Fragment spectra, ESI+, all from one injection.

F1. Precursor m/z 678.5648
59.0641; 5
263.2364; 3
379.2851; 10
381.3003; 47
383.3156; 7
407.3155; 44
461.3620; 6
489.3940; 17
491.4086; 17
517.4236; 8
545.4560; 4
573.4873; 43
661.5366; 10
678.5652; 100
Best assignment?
[M+NH4]+ of TG 38:3, C41H72O6 (rule-based lipid annotation). Only the total of carbons and double bonds is known. Retention time: 482 s.
Assigned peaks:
- 263.2364 C18H31O+
- 379.2851 C23H39O4+
- 381.3003 C23H41O4+
- 383.3156 C23H43O4+
- 407.3155 C25H43O4+
- 461.3620 C29H49O4+
- 489.3940 C31H53O4+
- 491.4086 C31H55O4+
- 517.4236 C33H57O4+
- 545.4560 C35H61O4+
- 573.4873 C37H65O4+
- 678.5652 precursor

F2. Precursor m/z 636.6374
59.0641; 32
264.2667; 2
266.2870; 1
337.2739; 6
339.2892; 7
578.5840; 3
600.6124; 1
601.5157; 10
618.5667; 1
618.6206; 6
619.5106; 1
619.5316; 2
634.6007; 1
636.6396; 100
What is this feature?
Not annotated. Retention time: 481 s.

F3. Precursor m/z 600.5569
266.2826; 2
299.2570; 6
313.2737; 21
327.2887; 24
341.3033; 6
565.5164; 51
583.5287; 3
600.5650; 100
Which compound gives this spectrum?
DG 16:0_17:0, C36H70O5, [M+NH4]+; diacylglycerol by its class-specific fragments. Retention time: 479 s.
Assigned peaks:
- 299.2570 C18H35O3+
- 313.2737 C19H37O3+
- 327.2887 C20H39O3+
- 341.3033 C21H41O3+
- 565.5164 C36H69O4+
- 583.5287 C36H71O5+

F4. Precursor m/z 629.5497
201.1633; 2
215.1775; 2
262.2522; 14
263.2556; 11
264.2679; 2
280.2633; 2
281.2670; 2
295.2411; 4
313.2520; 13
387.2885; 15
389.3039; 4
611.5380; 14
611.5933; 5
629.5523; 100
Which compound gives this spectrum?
The ion is C41H73O4+. Retention time: 480 s.
Assigned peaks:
- 201.1633 C15H21+
- 295.2411 C22H31+
- 313.2520 C22H33O+
- 387.2885 C25H39O3+
- 389.3039 C25H41O3+
- 611.5380 C41H71O3+
- 629.5523 precursor

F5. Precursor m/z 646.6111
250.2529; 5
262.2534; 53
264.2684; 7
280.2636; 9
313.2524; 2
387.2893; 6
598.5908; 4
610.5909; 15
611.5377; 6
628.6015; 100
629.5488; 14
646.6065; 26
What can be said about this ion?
Ion C42H80NO3+, likely [M+H]+ of C42H79NO3; structure open. Retention time: 481 s.
Assigned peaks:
- 250.2529 C17H32N+
- 262.2534 C18H32N+
- 264.2684 C18H34N+
- 280.2636 C18H34NO+
- 598.5908 C41H76NO+
- 610.5909 C42H76NO+
- 628.6015 C42H78NO2+

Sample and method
Source: Homo sapiens
Material: white subcutaneous adipose tissue
Method: QTOF positive mode
Title: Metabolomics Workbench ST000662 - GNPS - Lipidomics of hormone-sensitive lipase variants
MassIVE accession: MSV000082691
